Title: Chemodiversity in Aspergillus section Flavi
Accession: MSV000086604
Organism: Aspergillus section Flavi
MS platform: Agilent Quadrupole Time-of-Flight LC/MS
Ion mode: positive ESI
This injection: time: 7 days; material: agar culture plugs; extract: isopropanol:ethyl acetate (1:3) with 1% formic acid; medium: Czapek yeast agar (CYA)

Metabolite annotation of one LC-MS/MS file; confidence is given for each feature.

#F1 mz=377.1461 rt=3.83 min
243.089 / 100 C14H13NO3+•
377.145 / 50 C17H21N4O6+ precursor
43.018 / 23
301.363 / 16
57.033 / 13 C3H5O+
71.048 / 12
172.085 / 10
317.856 / 9
69.033 / 9 C4H5O+
323.110 / 8
75.044 / 7 C3H7O2+
331.189 / 7
61.027 / 7
359.133 / 6 C17H19N4O5+ (H2O lost)
81.032 / 6
374.945 / 5
276.890 / 5
374.831 / 3
-> [M+H]+ of C17H20N4O6. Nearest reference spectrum Riboflavin, Cc1cc2nc3c(=O)[nH]c(=O)nc-3n(CC(O)C(O)C(O)CO)c2cc1C; the fit is partial, so an isomer is as likely. Compound class: Organoheterocyclic compounds > Pteridines and derivatives.

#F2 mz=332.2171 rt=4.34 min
120.065 / 100 C4H10NO3+
143.118 / 89 C7H15N2O+
86.096 / 64 C5H12N+
162.113 / 49
74.060 / 32 C3H8NO+
102.055 / 28 C4H8NO2+
272.160 / 20 C12H22N3O4+ (C3H8O lost)
144.102 / 19 C7H14NO2+
130.050 / 16 C5H8NO3+
314.208 / 12 C15H28N3O4+ (H2O lost)
171.112 / 9 C8H15N2O2+
215.138 / 8 C10H19N2O3+
172.095 / 6
257.185 / 6 C13H25N2O3+ (C2H5NO2 lost)
299.101 / 5
229.119 / 5
56.048 / 4
216.145 / 4
-> C15H30N3O5+; most likely C15H29N3O5 as [M+H]+. No structure assigned. Likely class: Carboxylic acids and derivatives. Confidence 1.00.

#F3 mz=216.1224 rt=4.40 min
86.096 / 100 C5H12N+
188.127 / 92 C9H18NO3+ (CO lost)
170.118 / 39 C9H16NO2+ (CH2O2 lost)
120.063 / 30
69.069 / 25 C5H9+
84.958 / 13
198.111 / 11 C10H16NO3+ (H2O lost)
127.113 / 10
172.095 / 10
102.051 / 6
170.194 / 6
44.049 / 6 C2H6N+
113.963 / 5
114.125 / 5
188.168 / 4
112.073 / 4
170.930 / 3
-> Composition C10H18NO4+; not identified further. Confidence 1.00.
Possible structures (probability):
  CCC(C)C1NC(=O)C(C(C)O)OC1=O as [M+H]+: 0.09
  CCC(C)C(NC(=O)C(O)C(C)O)C(=O)O as [M+H-H2O]+ (in silico): 0.09
  something else: 0.82

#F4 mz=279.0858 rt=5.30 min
279.086 / 100 C14H15O6+ precursor
264.062 / 27 C13H12O6+•
233.080 / 16 C13H13O4+ (CH2O2 lost)
218.057 / 5 C12H10O4+•
235.060 / 4 C12H11O5+ (C2H4O lost)
219.067 / 3
220.075 / 2
158.095 / 2
163.038 / 2 C9H7O3+
140.961 / 1
263.052 / 1
133.007 / 1
261.147 / 1
231.030 / 1
265.255 / 1
234.051 / 1
261.076 / 1
-> C14H15O6+; most likely C14H14O6 as [M+H]+. No structure assigned. Likely class: Benzopyrans. Confidence 0.95.

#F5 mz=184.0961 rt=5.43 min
43.017 / 100 C2H3O+
41.038 / 36 C3H5+
67.018 / 21 C4H3O+
72.080 / 19 C4H10N+
55.054 / 18 C4H7+
55.018 / 17 C3H3O+
77.038 / 14 C6H5+
97.064 / 12 C6H9O+ (C3H5NO2 lost)
43.053 / 12
68.050 / 10 C4H6N+
91.054 / 9 C7H7+ (C2H7NO3 lost)
71.037 / 9
83.049 / 9 C5H7O+
44.048 / 8
53.039 / 8 C4H5+
103.056 / 8
70.063 / 7
79.053 / 7
-> C9H14NO3+; most likely C9H13NO3 as [M+H]+. No structure assigned. Confidence 0.93.
Possible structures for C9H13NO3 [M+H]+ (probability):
  3-Aipta, CC(=O)C1=C(O)C(C(C)C)NC1=O: 0.15
  5-ethyl-3-(1-hydroxyethylidene)piperidine-2,4-dione, CCC1CNC(=O)C(=C(C)O)C1=O: 0.13
  something else: 0.72

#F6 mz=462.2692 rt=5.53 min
426.247 / 100 C22H36NO7+ (2 H2O lost)
408.237 / 59 C22H34NO6+ (3 H2O lost)
402.248 / 46 C20H36NO7+ (C2H4O2 lost)
444.259 / 30 C22H38NO8+ (H2O lost)
390.226 / 29 C22H32NO5+ (H8O4 lost)
372.214 / 27 C22H30NO4+ (H10O5 lost)
281.212 / 20 C20H27N+•
346.237 / 10 C21H32NO3+
362.234 / 9
102.055 / 8 C4H8NO2+
385.976 / 7
462.271 / 7 C22H40NO9+ precursor
344.220 / 7 C21H30NO3+
263.199 / 7 C17H27O2+
384.242 / 7
140.069 / 6 C7H10NO2+
244.173 / 6
146.044 / 6 C5H8NO4+
-> Ion formula probably C22H40NO9+. Confidence 0.80.

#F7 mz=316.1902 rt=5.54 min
93.069 / 100 C7H9+
135.117 / 99 C10H15+
299.165 / 81 C19H23O3+ (NH3 lost)
165.055 / 55 C9H9O3+
107.085 / 37 C8H11+
43.054 / 26 C3H7+
182.080 / 25 C9H12NO3+
260.128 / 14 C15H18NO3+ (C4H8 lost)
136.076 / 14 C8H10NO+
210.139 / 13 C16H18+•
206.082 / 13
69.069 / 11 C5H9+
300.165 / 11
231.102 / 10
147.044 / 10 C9H7O2+
185.095 / 9 C13H13O+
79.053 / 9 C6H7+
214.124 / 9
-> C19H26NO3+; most likely C19H25NO3 as [M+H]+. No structure assigned. Confidence 0.93.
Possible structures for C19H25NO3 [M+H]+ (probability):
  CC1=C(CNC(Cc2ccc(O)cc2)C(=O)O)C(C)(C)CC=C1: 0.15
  something else: 0.85

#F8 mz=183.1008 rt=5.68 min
95.085 / 100 C7H11+ (C3H4O3 lost)
97.968 / 52
109.102 / 29 C8H13+ (C2H2O3 lost)
67.054 / 22 C5H7+
99.043 / 14
107.086 / 13
119.084 / 12 C9H11+ (CH2O2 + H2O lost)
69.032 / 11
55.018 / 11 C3H3O+
141.934 / 7
91.053 / 7 C7H7+ (C3H8O3 lost)
137.096 / 6 C9H13O+ (CH2O2 lost)
149.025 / 6
55.054 / 6 C4H7+
167.069 / 6
43.017 / 5
147.081 / 5 C10H11O+ (2 H2O lost)
85.028 / 4
-> C10H15O3+; most likely C10H14O3 as [M+H]+. No structure assigned. Confidence 0.93.

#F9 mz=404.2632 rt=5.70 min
368.243 / 100 C20H34NO5+ (2 H2O lost)
386.253 / 27 C20H36NO6+ (H2O lost)
322.238 / 11 C19H32NO3+ (CH6O4 lost)
145.101 / 10 C11H13+
104.033 / 9 C3H6NO3+
265.216 / 9 C17H29O2+
350.230 / 7
259.205 / 7 C18H27O+
241.194 / 6 C18H25+
363.074 / 6
229.095 / 5
99.080 / 5 C6H11O+
185.134 / 5
404.266 / 5 C20H38NO7+ precursor
148.060 / 5 C5H10NO4+
304.224 / 4
273.053 / 4
109.099 / 4
-> C20H38NO7+; most likely C20H37NO7 as [M+H]+. No structure assigned. Confidence 0.71.

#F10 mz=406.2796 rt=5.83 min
74.023 / 100 C2H4NO2+
352.248 / 95 C20H34NO4+ (3 H2O lost)
388.269 / 86 C20H38NO6+ (H2O lost)
370.258 / 70 C20H36NO5+ (2 H2O lost)
104.034 / 61 C3H6NO3+
107.085 / 37 C8H11+
317.211 / 29 C20H29O3+ (H11NO4 lost)
149.133 / 25
81.069 / 25 C6H9+
334.239 / 25
95.085 / 24 C7H11+
109.101 / 22 C8H13+
147.116 / 21 C11H15+
121.101 / 20 C9H13+
279.231 / 20 C18H31O2+
290.247 / 17 C19H32NO+
141.129 / 17
119.084 / 16 C9H11+
-> Ion formula probably C20H40NO7+. Confidence 0.80.

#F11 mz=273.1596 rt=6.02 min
256.133 / 100 C16H18NO2+ (NH3 lost)
188.071 / 25 C11H10NO2+ (C5H11N lost)
205.097 / 10
217.097 / 10
69.070 / 8 C5H9+
273.163 / 5
227.155 / 3
214.122 / 3 C14H16NO+ (C2H5NO lost)
-> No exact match. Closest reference: Tryptophan butyl ester, CCCCOC(=O)C(N)Cc1c[nH]c2ccccc12 ([M+H]+ 261.1598), shifted by +12.0000 (+C). Ion C16H21N2O2+, neutral C16H20N2O2. The scaffold is a hypothesis.

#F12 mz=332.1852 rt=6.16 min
83.049 / 100 C5H7O+
55.054 / 38 C4H7+
119.051 / 10
77.038 / 6 C6H5+
123.045 / 4
206.075 / 4
-> Composition C19H26NO4+; not identified further. Confidence 0.91.
